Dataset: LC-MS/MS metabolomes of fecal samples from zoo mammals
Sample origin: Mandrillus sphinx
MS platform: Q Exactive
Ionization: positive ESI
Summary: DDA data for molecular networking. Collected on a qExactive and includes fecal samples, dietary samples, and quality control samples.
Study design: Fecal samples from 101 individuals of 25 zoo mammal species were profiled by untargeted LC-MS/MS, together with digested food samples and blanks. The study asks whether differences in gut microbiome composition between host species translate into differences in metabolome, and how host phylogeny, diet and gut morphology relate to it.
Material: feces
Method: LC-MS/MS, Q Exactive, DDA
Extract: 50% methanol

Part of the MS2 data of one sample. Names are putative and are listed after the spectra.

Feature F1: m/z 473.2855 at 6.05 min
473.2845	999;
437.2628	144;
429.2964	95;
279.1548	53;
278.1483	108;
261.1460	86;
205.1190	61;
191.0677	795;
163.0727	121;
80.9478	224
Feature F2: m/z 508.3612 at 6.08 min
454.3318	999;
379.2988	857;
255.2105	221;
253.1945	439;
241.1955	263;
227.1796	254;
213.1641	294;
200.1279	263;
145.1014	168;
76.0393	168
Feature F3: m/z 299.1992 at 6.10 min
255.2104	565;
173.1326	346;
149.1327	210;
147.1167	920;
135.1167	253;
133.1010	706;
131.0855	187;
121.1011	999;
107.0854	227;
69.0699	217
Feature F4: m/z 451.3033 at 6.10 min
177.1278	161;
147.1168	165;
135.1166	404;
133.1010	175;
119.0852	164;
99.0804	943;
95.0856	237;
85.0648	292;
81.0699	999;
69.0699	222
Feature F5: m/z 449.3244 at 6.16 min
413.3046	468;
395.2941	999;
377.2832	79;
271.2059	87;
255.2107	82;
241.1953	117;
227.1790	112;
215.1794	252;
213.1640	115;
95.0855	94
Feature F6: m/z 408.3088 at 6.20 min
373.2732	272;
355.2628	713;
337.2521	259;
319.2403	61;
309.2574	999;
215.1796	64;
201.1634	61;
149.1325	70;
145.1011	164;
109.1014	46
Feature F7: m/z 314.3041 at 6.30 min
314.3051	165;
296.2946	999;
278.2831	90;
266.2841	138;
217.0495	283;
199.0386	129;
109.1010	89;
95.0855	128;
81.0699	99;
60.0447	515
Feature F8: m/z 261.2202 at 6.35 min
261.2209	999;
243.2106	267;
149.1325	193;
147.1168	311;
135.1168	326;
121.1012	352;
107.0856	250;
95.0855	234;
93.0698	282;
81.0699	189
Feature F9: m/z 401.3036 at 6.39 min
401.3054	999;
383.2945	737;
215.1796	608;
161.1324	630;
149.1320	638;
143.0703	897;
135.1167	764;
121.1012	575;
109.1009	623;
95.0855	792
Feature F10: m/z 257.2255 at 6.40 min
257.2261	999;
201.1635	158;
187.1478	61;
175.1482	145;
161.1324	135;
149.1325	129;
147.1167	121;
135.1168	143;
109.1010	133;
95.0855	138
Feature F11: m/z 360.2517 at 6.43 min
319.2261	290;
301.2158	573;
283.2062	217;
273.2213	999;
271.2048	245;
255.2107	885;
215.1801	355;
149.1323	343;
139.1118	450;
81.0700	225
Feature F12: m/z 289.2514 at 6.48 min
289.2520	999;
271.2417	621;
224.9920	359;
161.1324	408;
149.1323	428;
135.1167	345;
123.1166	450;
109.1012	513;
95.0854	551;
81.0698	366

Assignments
F1 (473.2855): Ion formula C26H42NaO6+; adduct and structure open. This ion alone may not settle the call. (p = 0.93).
Assigned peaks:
473.2845 C26H42NaO6+ (precursor)
429.2964 C25H42NaO4+ loss of CO2
261.1460 C14H22NaO3+
205.1190 C11H18NaO2+
191.0677 C9H12NaO3+
163.0727 C8H12NaO2+
F2 (508.3612): Ion C29H50NO6+, likely [M+H]+ of C29H49NO6; structure open. Class: Steroids and steroid derivatives.
Possible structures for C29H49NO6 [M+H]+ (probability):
CC(CCCC(C)C1CCC2C3C(O)CC4CC(O)CCC4(C)C3CC(O)C12C)C(=O)NCC(=O)O (in silico) 0.12
something else 0.88
Assigned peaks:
454.3318 C29H44NO3+ loss of 3 H2O
379.2988 C27H39O+
255.2105 C19H27+
253.1945 C19H25+
241.1955 C18H25+
227.1796 C17H23+
213.1641 C16H21+
200.1279 C10H18NO3+
145.1014 C11H13+
76.0393 C2H6NO2+
F3 (299.1992): Ion formula C20H27O2+; adduct and structure open. (p = 0.99).
Assigned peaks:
255.2104 C19H27+ loss of CO2
173.1326 C13H17+
149.1327 C11H17+
147.1167 C11H15+
135.1167 C10H15+
133.1010 C10H13+
131.0855 C10H11+
121.1011 C9H13+
107.0854 C8H11+
69.0699 C5H9+
F4 (451.3033): Ion formula C26H43O6+; adduct and structure open. (p = 0.95).
Assigned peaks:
177.1278 C12H17O+
147.1168 C11H15+
135.1166 C10H15+
133.1010 C10H13+
119.0852 C9H11+
99.0804 C6H11O+
95.0856 C7H11+
85.0648 C5H9O+
81.0699 C6H9+
69.0699 C5H9+
F5 (449.3244): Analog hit: 5beta-Bufol | CC(CCCC(C)(O)CO)C1CCC2C3C(O)CC4CC(O)CCC4(C)C3CC(O)C12C | [M+H-H2O]+ | delta +13.9793 | +O -H2. Ion formula C27H45O5+. Most simply CH2 oxidized to a carbonyl, position undetermined. The formula is firmer than the structure.
Assigned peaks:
413.3046 C27H41O3+ loss of 2 H2O
395.2941 C27H39O2+ loss of 3 H2O
377.2832 C27H37O+ loss of H8O4
271.2059 C19H27O+
255.2107 C19H27+
241.1953 C18H25+
227.1790 C17H23+
215.1794 C16H23+
213.1640 C16H21+
95.0855 C7H11+
F6 (408.3088): Tentative: 12-Ketolithocholic acid (C24H38O4, [M+NH4]+), C(=O)(O)CCC(C)C1CCC2C3CCC4CC(O)CCC4(C)C3CC(=O)C12C, or a close isomer.
Assigned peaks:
373.2732 C24H37O3+ loss of H2O + NH3
355.2628 C24H35O2+ loss of 2 H2O + NH3
337.2521 C24H33O+ loss of H9NO3
309.2574 C23H33+ loss of CH9NO4
109.1014 C8H13+
F7 (314.3041): Ion C19H40NO2+, likely [M+H]+ of C19H39NO2; structure open. (p = 0.82).
Assigned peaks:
314.3051 C19H40NO2+ (precursor)
296.2946 C19H38NO+ loss of H2O
278.2831 C19H36N+ loss of 2 H2O
266.2841 C18H36N+ loss of CH4O2
109.1010 C8H13+
95.0855 C7H11+
81.0699 C6H9+
60.0447 C2H6NO+
F8 (261.2202): Ion formula C18H29O+; adduct and structure open. (p = 1.00).
Assigned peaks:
261.2209 C18H29O+ (precursor)
243.2106 C18H27+ loss of H2O
149.1325 C11H17+
147.1168 C11H15+
135.1168 C10H15+
121.1012 C9H13+
107.0856 C8H11+
95.0855 C7H11+
93.0698 C7H9+
81.0699 C6H9+
F9 (401.3036): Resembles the [M+H-2H2O]+ spectrum of a known compound (CC(CCC(O)C(C)C(=O)O)C1CCC2C3C(O)CC4CC(O)CCC4(C)C3CCC12C, m/z 415.3207); the precursor differs by -CH2. Ion formula C26H41O3+. The link is tentative.
Assigned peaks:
401.3054 C26H41O3+ (precursor)
383.2945 C26H39O2+ loss of H2O
215.1796 C16H23+
161.1324 C12H17+
149.1320 C11H17+
143.0703 C7H11O3+
135.1167 C10H15+
121.1012 C9H13+
109.1009 C8H13+
95.0855 C7H11+
F10 (257.2255): Ion formula C19H29+; adduct and structure open.
Possible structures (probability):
Androstane-3,17-diol, CC12CCC3C(CCC4CC(O)CCC43C)C1CCC2O as [M+H-2H2O]+ 0.17
CC12CCCC1C1CC=C3CC(O)CCC3(C)C1CC2 as [M+H-H2O]+ 0.09
CC12CCCC=C1CCC1C2CCC2(C)C(O)CCC12 as [M+H-H2O]+ 0.09
something else 0.65
Assigned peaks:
257.2261 C19H29+ (precursor)
201.1635 C15H21+ loss of C4H8
187.1478 C14H19+ loss of C5H10
175.1482 C13H19+ loss of C6H10
161.1324 C12H17+ loss of C7H12
149.1325 C11H17+
147.1167 C11H15+
135.1168 C10H15+
109.1010 C8H13+
95.0855 C7H11+
F11 (360.2517): Ion formula C22H34NO3+; adduct and structure open. (p = 0.93).
Assigned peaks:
319.2261 C20H31O3+ loss of C2H3N
301.2158 C20H29O2+ loss of C2H5NO
283.2062 C20H27O+ loss of C2H7NO2
273.2213 C19H29O+ loss of C3H5NO2
271.2048 C19H27O+ loss of C3H7NO2
255.2107 C19H27+
215.1801 C16H23+
149.1323 C11H17+
139.1118 C9H15O+
81.0700 C6H9+
F12 (289.2514): Ion formula C20H33O+; adduct and structure open. (p = 1.00).
Assigned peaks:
289.2520 C20H33O+ (precursor)
271.2417 C20H31+ loss of H2O
161.1324 C12H17+
149.1323 C11H17+
135.1167 C10H15+
123.1166 C9H15+
109.1012 C8H13+
95.0854 C7H11+
81.0698 C6H9+
